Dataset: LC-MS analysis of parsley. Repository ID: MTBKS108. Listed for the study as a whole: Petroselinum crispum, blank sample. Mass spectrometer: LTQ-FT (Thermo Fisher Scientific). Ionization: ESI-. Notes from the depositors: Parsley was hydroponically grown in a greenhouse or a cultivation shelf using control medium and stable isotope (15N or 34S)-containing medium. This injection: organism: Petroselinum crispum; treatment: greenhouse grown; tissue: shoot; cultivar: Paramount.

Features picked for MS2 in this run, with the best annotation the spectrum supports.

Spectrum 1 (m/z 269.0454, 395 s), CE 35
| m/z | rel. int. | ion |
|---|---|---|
| 75.1066 | 5 |  |
| 76.0402 | 6 |  |
| 91.1292 | 6 |  |
| 100.8748 | 4 |  |
| 100.9136 | 5 |  |
| 101.8649 | 5 |  |
| 133.9295 | 5 |  |
| 133.9330 | 4 |  |
| 156.0532 | 6 |  |
| 172.9519 | 11 |  |
| 174.9937 | 5 |  |
| 183.0458 | 13 | C12H7O2- loss of C3H2O3 |
| 200.9426 | 5 |  |
| 200.9471 | 5 |  |
| 200.9767 | 5 |  |
| 201.0551 | 18 |  |
| 205.1972 | 6 |  |
| 205.2494 | 6 |  |
| 205.2606 | 7 |  |
| 225.0074 | 5 |  |
| 225.0558 | 100 | C14H9O3- loss of CO2 |
| 226.0437 | 6 |  |
| 226.0595 | 27 |  |
| 227.0354 | 19 | C13H7O4- loss of C2H2O |
| 233.2102 | 6 |  |
| 243.9103 | 5 |  |
| 269.0456 | 53 | C15H9O5- precursor |
Annotation?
Likely formula C15H10O5 ([M-H]-, ion C15H9O5-). Confidence 0.95.
Possible structures for C15H10O5 [M-H]- (probability): 9% 2'-Hydroxydaidzein, O=c1c(-c2ccc(O)cc2O)coc2cc(O)ccc12; 6% Emodin, Cc1cc(O)c2c(c1)C(=O)c1cc(O)cc(O)c1C2=O; 6% 4,5,7-trihydroxy-3-phenylchromen-2-one, O=c1oc2cc(O)cc(O)c2c(O)c1-c1ccccc1; 79% something else

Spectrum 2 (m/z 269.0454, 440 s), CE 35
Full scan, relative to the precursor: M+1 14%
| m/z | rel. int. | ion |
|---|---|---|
| 89.0384 | 3 |  |
| 102.1248 | 3 |  |
| 183.0452 | 8 | C12H7O2- loss of C3H2O3 |
| 183.0789 | 4 |  |
| 201.0557 | 24 |  |
| 201.1863 | 4 |  |
| 224.9061 | 3 |  |
| 224.9778 | 4 |  |
| 225.0556 | 100 | C14H9O3- loss of CO2 |
| 225.1362 | 3 |  |
| 227.0349 | 18 | C13H7O4- loss of C2H2O |
| 269.0455 | 45 | C15H9O5- precursor |
What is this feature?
Likely formula C15H10O5 ([M-H]-, ion C15H9O5-). Confidence 0.94.
Possible structures for C15H10O5 [M-H]- (probability): 5% 3-(2,4-dihydroxyphenyl)-7-hydroxychromen-2-one, O=c1oc2cc(O)ccc2cc1-c1ccc(O)cc1O (in silico); 5% Pelargonidin, [O-]c1cc2c(O)cc(O)cc2[o+]c1-c1ccc(O)cc1; 4% 6,8-dihydroxy-3-(4-hydroxyphenyl)isochromen-1-one, O=c1oc(-c2ccc(O)cc2)cc2cc(O)cc(O)c12; 86% something else

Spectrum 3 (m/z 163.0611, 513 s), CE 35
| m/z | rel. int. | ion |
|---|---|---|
| 53.0274 | 13 |  |
| 53.9325 | 15 |  |
| 54.9392 | 12 |  |
| 65.0971 | 10 |  |
| 76.9455 | 7 |  |
| 90.0501 | 8 |  |
| 90.0560 | 7 |  |
| 95.8611 | 10 |  |
| 95.8629 | 9 |  |
| 109.1287 | 9 |  |
| 109.8857 | 9 |  |
| 111.9458 | 7 |  |
| 111.9548 | 11 |  |
| 111.9589 | 9 |  |
| 111.9619 | 9 |  |
| 117.1570 | 11 |  |
| 120.0629 | 19 |  |
| 128.1408 | 8 |  |
| 131.0135 | 7 |  |
| 131.0349 | 100 | C5H7O4- loss of CH4O |
| 131.9072 | 8 |  |
| 145.0508 | 28 | C6H9O4- loss of H2O |
| 148.8888 | 10 |  |
| 149.0830 | 8 |  |
What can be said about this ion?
Ion formula C6H11O5-; adduct and structure open. Confidence 0.98.

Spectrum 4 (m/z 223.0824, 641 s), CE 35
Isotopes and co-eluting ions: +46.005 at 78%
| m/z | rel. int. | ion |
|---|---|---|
| 163.0612 | 100 | C6H11O5- loss of C2H4O2 |
| 177.1523 | 3 |  |
Which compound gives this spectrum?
Ion formula C8H15O7-; adduct and structure open. Confidence 0.90.

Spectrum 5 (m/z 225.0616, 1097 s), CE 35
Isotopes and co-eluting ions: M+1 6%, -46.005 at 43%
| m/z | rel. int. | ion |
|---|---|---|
| 179.0560 | 100 | C6H11O6- loss of CH2O2 |
Annotation?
Ion formula C7H13O8-; adduct and structure open. Confidence 1.00.

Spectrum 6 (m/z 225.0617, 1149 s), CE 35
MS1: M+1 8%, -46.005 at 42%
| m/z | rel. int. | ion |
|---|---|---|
| 179.0560 | 100 | C6H11O6- loss of CH2O2 |
Identity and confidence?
Ion formula C7H13O8-; adduct and structure open. Confidence 0.98.

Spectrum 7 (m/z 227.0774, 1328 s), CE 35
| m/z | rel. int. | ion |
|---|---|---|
| 181.0717 | 100 | C6H13O6- loss of CH2O2 |
What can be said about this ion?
Ion formula C7H15O8-; adduct and structure open. Confidence 0.96.

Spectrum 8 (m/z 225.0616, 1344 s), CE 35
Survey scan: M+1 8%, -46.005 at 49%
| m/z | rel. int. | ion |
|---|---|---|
| 179.0561 | 100 | C6H11O6- loss of CH2O2 |
Identity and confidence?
Ion formula C7H13O8-; adduct and structure open. Confidence 0.95.
